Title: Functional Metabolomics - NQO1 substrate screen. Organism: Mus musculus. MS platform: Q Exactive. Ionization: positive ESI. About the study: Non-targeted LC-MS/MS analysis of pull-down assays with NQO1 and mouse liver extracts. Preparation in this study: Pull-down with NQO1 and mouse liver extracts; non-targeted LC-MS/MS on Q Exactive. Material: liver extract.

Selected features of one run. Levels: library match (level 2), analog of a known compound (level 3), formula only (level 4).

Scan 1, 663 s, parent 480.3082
396.3036 4
339.3286 5
339.2896 100 C21H39O3+
339.2485 6
333.8315 3
308.2951 11 C20H38NO+
285.8861 4
265.2508 4
247.1091 3
240.0987 3
198.0532 4
184.0735 15 C5H15NO4P+
181.0259 10 C5H10O5P+
135.1170 5 C10H15+
124.9998 8 C2H6O4P+
121.1014 4 C9H13+
109.1018 3
107.0871 3
104.1070 37 C5H14NO+
97.1011 4 C7H13+
95.0855 7 C7H11+
86.0966 17 C5H12N+
83.0858 7 C6H11+
81.0701 7 C6H9+
69.0703 5 C5H9+
67.0548 4
62.0606 25 C2H8NO+
60.0814 3
Which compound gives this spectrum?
Composition C23H47NO7P+; not identified further. Likely class: Glycerophospholipids.

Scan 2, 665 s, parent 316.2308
316.2309 100 C17H34NO2S+ (precursor)
299.2044 20 C17H31O2S+ loss of NH3
270.2255 18 C16H32NS+ loss of CH2O2
253.1990 2 C16H29S+ loss of CH5NO2
227.1839 4 C14H27S+ loss of C3H7NO2
212.2375 32 C14H30N+
193.1954 1 C14H25+
188.1154 1
145.0316 3 C6H9O2S+
139.1585 1
137.1319 2 C10H17+
123.1171 4 C9H15+
116.0529 4 C5H10NS+
111.1170 3 C8H15+
109.1086 2
109.1016 10 C8H13+
106.0864 3 C4H12NO2+
105.0006 2 C3H5O2S+
101.0421 8 C5H9S+
99.0264 2 C5H7S+
97.1013 8 C7H13+
95.0857 16 C7H11+
88.0757 2 C4H10NO+
88.0397 2 C3H6NO2+
87.0265 16 C4H7S+
86.9901 3 C3H3OS+
83.0857 12 C6H11+
81.0702 18 C6H9+
76.0219 8 C2H6NS+
71.0860 2 C5H11+
69.0703 14 C5H9+
67.0547 6 C5H7+
58.9955 5 C2H3S+
57.0704 5 C4H9+
55.0550 6 C4H7+
55.0184 2 C3H3O+
What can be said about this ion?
Likely formula C17H33NO2S ([M+H]+, ion C17H34NO2S+). Likely class: Carboxylic acids and derivatives.
Chance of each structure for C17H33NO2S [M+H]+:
  2-tridecyl-1,3-thiazolidine-4-carboxylic acid, CCCCCCCCCCCCCC1NC(C(=O)O)CS1 (0.42)
  other (0.58)

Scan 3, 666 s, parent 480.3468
480.3455 46 C24H51NO6P+ (precursor)
339.2897 6 C21H39O3+
240.0999 12 C8H19NO5P+
184.0736 30 C5H15NO4P+
181.0264 18 C5H10O5P+
125.0000 24 C2H6O4P+
104.1071 100 C5H14NO+
86.0966 43 C5H12N+
60.0813 6 C3H10N+
Which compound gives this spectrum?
Composition C24H51NO6P+; not identified further.

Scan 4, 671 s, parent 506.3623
506.3603 32 C26H53NO6P+ (precursor)
240.0995 10 C8H19NO5P+
184.0735 30 C5H15NO4P+
181.0261 14 C5H10O5P+
124.9999 25 C2H6O4P+
104.1071 100 C5H14NO+
86.0966 42 C5H12N+
60.0813 8 C3H10N+
Which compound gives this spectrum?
Lipid LPC O-18:2 (C26H52NO6P, [M+H]+); chains and positions are not fixed.

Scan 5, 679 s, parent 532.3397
391.3216 100 C25H43O3+
360.3271 9 C24H42NO+
314.6906 7
299.2701 6
198.8341 6
198.0538 6
181.8915 5
159.8012 5
159.1169 6 C12H15+
143.0168 16
133.0871 12
131.0870 6
121.1014 13 C9H13+
115.0214 6
109.1016 12 C8H13+
107.0857 6 C8H11+
97.1012 7 C7H13+
95.0857 14 C7H11+
93.0701 13 C7H9+
91.0543 6 C7H7+
89.0601 15
85.1015 12 C6H13+
83.0860 7 C6H11+
81.0704 19 C6H9+
79.0544 8 C6H7+
71.0861 12 C5H11+
69.0705 12 C5H9+
67.0549 8 C5H7+
62.0605 48 C2H8NO+
57.0706 13 C4H9+
55.0550 7 C4H7+
55.0186 5 C3H3O+
53.9920 4
Which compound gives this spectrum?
lysophosphatidylethanolamine; LPE 22:3; C27H50NO7P; [M+H]+.

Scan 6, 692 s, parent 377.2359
309.2050 9
288.1733 4
243.9959 4
195.1236 11 C8H19O5+
191.0379 8 C7H11O4S+
184.0738 7
170.2146 4
137.0273 8 C4H9O3S+
133.0860 19
119.0163 100 C4H7O2S+
111.1171 4 C8H15+
105.0006 57 C3H5O2S+
89.0599 34
87.0446 13 C4H7O2+
85.1016 20 C6H13+
73.0288 25 C3H5O2+
71.0859 39 C5H11+
57.0705 47 C4H9+
55.0187 5 C3H3O+
Best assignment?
Ion formula probably C19H37O5S+.

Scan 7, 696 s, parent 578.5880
578.5877 100 C38H76NO2+ (precursor)
349.3853 5
338.1126 4
327.8505 4
324.3642 11
186.2221 8 C12H28N+
119.0857 21 C9H11+
80.9218 4
69.0698 4 C5H9+
What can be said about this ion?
Composition C38H76NO2+; not identified further.

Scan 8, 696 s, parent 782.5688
517.6829 3
333.9166 3
184.0737 100
146.9819 56 C2H5NaO4P+
125.0000 5
109.1017 3
95.0856 6 C7H11+
86.0967 39 C5H12N+
83.0857 4 C6H11+
81.0705 4 C6H9+
71.0861 3
67.0548 4
57.0705 5 C4H9+
What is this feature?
Composition C42H82NNaO8P+; not identified further. Likely class: Glycerophospholipids.

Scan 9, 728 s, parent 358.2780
358.2779 100 C20H40NO2S+ (precursor)
341.2512 10 C20H37O2S+ loss of NH3
330.7789 3
312.2726 14 C19H38NS+ loss of CH2O2
269.2294 4 C17H33S+ loss of C3H7NO2
254.2841 24 C17H36N+
123.1170 4 C9H15+
116.0525 4 C5H10NS+
109.1013 10 C8H13+
101.0421 6 C5H9S+
97.1013 9 C7H13+
95.0856 14 C7H11+
88.0220 3 C3H6NS+
87.0265 14 C4H7S+
83.0858 13 C6H11+
81.0702 16 C6H9+
76.0218 5 C2H6NS+
71.0858 2 C5H11+
69.0703 16 C5H9+
67.0546 5 C5H7+
57.0704 3 C4H9+
55.0549 3 C4H7+
What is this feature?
Likely formula C20H39NO2S ([M+H]+, ion C20H40NO2S+).
Chance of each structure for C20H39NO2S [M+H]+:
  CCCCCCCCCCCCCCCCC1NC(C(=O)O)CS1 (in silico) (0.23)
  other (0.77)

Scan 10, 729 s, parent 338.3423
338.3423 100 C22H44NO+ (precursor)
321.3152 37 C22H41O+ loss of NH3
303.3043 36 C22H39+ loss of H2O + NH3
297.2405 47
295.0183 6
254.2487 7 C16H32NO+ loss of C6H12
198.1855 6 C12H24NO+
165.1659 7
163.1482 14 C12H19+
149.1326 18 C11H17+
139.1120 9 C9H15O+
135.1168 26 C10H15+
128.1068 11 C7H14NO+
125.1320 7 C9H17+
125.0963 13 C8H13O+
123.1167 10 C9H15+
121.1013 22 C9H13+
114.0913 21 C6H12NO+
111.1170 23 C8H15+
111.0809 11 C7H11O+
109.1013 25 C8H13+
107.0853 9 C8H11+
100.0756 12 C5H10NO+
97.1013 50 C7H13+
97.0648 11 C6H9O+
95.0856 31 C7H11+
93.0701 11 C7H9+
86.0599 8 C4H8NO+
85.1015 10 C6H13+
83.0857 60 C6H11+
81.0700 30 C6H9+
71.0859 21 C5H11+
69.0702 36 C5H9+
67.0546 13 C5H7+
57.0705 25 C4H9+
55.0548 17 C4H7+
Identity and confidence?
Composition C22H44NO+; not identified further. Likely class: Fatty Acyls. May be an in-source fragment.

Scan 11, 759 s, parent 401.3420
401.3420 100 C27H45O2+ (precursor)
383.3313 10 C27H43O+ loss of H2O
365.3203 8 C27H41+ loss of 2 H2O
303.2662 2
271.2075 2
239.1797 2
215.1426 2 C15H19O+
213.1642 2 C16H21+
211.1485 2 C16H19+
189.1271 2 C13H17O+
177.1641 2
177.1281 2 C12H17O+
175.1112 8 C12H15O+
173.1326 2 C13H17+
171.1171 2 C13H15+
161.1331 2
159.1173 7 C12H15+
157.1014 4 C12H13+
149.1325 3 C11H17+
147.1168 4 C11H15+
145.1012 3 C11H13+
135.1168 5 C10H15+
133.1014 3 C10H13+
131.0858 2 C10H11+
123.1170 4 C9H15+
121.1012 3 C9H13+
109.1014 7 C8H13+
107.0856 4 C8H11+
95.0857 15 C7H11+
93.0700 3 C7H9+
83.0859 4 C6H11+
81.0702 14 C6H9+
79.0545 2
71.0857 2
69.0703 4 C5H9+
67.0545 2 C5H7+
Annotation?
Level 3: C27H44O2 | [M+H]+ | 7-Oxocholesterol or isomer | CC(C)CCCC(C)C1CCC2C3C(=O)C=C4CC(O)CCC4(C)C3CCC12C

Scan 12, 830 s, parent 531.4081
345.2087 6
111.1171 6 C8H15+
105.0006 100 C3H5O2S+
97.1012 8 C7H13+
85.1014 12 C6H13+
83.0857 4 C6H11+
77.0058 4 C2H5OS+
73.0288 18 C3H5O2+
71.0859 18 C5H11+
69.0702 6
57.0704 20
What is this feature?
Level 3: C30H58O5S | [M+H]+ | CCCCCCCCCCCCOC(=O)CCSCCC(=O)OCCCCCCC(O)CCCCC or isomer Branching and double-bond position are not determined by this spectrum. Compound class: Organic acids and derivatives / Carboxylic acids and derivatives.
